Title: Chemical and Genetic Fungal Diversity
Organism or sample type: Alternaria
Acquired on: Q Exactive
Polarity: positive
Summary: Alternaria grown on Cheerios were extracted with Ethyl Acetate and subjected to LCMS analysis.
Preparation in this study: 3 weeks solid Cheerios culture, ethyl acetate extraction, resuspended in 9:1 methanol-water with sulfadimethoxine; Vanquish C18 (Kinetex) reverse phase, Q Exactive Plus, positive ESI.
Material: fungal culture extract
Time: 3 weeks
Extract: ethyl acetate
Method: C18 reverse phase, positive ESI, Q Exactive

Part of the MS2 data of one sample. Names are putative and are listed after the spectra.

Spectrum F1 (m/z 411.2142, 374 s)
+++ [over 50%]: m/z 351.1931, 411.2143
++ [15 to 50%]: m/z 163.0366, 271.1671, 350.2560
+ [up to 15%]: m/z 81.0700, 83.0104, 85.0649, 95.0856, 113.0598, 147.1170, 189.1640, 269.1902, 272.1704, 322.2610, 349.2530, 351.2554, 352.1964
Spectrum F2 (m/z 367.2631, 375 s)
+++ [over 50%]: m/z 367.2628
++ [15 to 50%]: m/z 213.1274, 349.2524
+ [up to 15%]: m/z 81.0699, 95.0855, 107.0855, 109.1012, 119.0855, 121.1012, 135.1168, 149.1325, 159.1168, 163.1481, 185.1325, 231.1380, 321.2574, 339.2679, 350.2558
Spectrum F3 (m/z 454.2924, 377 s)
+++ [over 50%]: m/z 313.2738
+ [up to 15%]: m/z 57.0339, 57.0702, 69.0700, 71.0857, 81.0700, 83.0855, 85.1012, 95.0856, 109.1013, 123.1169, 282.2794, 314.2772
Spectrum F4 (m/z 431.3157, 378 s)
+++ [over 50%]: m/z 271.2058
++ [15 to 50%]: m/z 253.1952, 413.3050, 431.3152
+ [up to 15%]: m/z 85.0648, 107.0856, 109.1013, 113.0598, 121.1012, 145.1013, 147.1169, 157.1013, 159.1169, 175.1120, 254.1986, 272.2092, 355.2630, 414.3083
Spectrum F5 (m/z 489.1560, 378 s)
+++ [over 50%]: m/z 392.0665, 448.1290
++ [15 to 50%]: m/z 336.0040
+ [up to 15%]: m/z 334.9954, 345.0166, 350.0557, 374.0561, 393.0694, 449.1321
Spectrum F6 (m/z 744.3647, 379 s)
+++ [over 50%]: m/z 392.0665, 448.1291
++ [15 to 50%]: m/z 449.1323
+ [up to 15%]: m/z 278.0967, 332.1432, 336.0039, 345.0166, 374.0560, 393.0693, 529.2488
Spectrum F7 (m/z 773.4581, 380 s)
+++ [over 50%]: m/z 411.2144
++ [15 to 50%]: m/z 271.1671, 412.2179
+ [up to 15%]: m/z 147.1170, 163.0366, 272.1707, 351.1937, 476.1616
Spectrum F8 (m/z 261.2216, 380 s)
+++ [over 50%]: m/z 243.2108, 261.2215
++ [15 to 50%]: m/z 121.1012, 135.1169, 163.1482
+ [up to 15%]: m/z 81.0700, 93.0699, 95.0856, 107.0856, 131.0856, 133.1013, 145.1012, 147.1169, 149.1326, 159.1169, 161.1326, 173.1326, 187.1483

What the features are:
F1 (411.2142): Likely formula C23H32O5 ([M+Na]+, ion C23H32NaO5+). (p = 0.97).
Assigned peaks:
- 81.0700 C6H9+
- 83.0104 C2H4NaO2+
- 85.0649 C5H9O+
- 95.0856 C7H11+
- 113.0598 C6H9O2+
- 163.0366 C7H8NaO3+
- 189.1640 C14H21+
- 269.1902 C19H25O+
- 271.1671 C16H24NaO2+
- 351.1931 C21H28NaO3+ (C2H4O2 lost)
- 411.2143 precursor
F2 (367.2631): Composition C25H35O2+; not identified further. (p = 1.00).
Assigned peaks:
- 81.0699 C6H9+
- 95.0855 C7H11+
- 107.0855 C8H11+
- 109.1012 C8H13+
- 119.0855 C9H11+
- 121.1012 C9H13+
- 135.1168 C10H15+
- 149.1325 C11H17+
- 159.1168 C12H15+
- 163.1481 C12H19+
- 185.1325 C14H17+
- 213.1274 C15H17O+
- 231.1380 C15H19O2+
- 321.2574 C24H33+ (CH2O2 lost)
- 339.2679 C24H35O+ (CO lost)
- 349.2524 C25H33O+ (H2O lost)
- 367.2628 precursor
F3 (454.2924): [M+H]+ of LPE 16:0, C21H44NO7P (rule-based lipid annotation). The spectrum gives chain length, not branching or attachment site.
Assigned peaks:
- 57.0702 C4H9+
- 71.0857 C5H11+
- 81.0700 C6H9+
- 83.0855 C6H11+
- 85.1012 C6H13+
- 95.0856 C7H11+
- 109.1013 C8H13+
- 313.2738 C19H37O3+
F4 (431.3157): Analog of diosgenin (CC1CCC2(OC1)OC1CC3C4CC=C5CC(O)CCC5(C)C4CCC3(C)C1C2C); mass difference +15.9949, +O. That gives C27H42O4 ([M+H]+). The scaffold is a hypothesis.
Assigned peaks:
- 107.0856 C8H11+
- 109.1013 C8H13+
- 121.1012 C9H13+
- 145.1013 C11H13+
- 147.1169 C11H15+
- 157.1013 C12H13+
- 159.1169 C12H15+
- 175.1120 C12H15O+
- 253.1952 C19H25+
- 271.2058 C19H27O+
- 431.3152 precursor
F5 (489.1560): No annotation.
F6 (744.3647): Unknown.
F7 (773.4581): No confident match or formula.
F8 (261.2216): Composition C18H29O+; not identified further.
Assigned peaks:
- 81.0700 C6H9+
- 93.0699 C7H9+
- 95.0856 C7H11+
- 107.0856 C8H11+
- 121.1012 C9H13+
- 131.0856 C10H11+
- 133.1013 C10H13+
- 135.1169 C10H15+
- 145.1012 C11H13+
- 147.1169 C11H15+
- 149.1326 C11H17+
- 159.1169 C12H15+
- 161.1326 C12H17+
- 163.1482 C12H19+ (C6H10O lost)
- 173.1326 C13H17+ (C5H12O lost)
- 187.1483 C14H19+ (C4H10O lost)
- 243.2108 C18H27+ (H2O lost)
- 261.2215 precursor
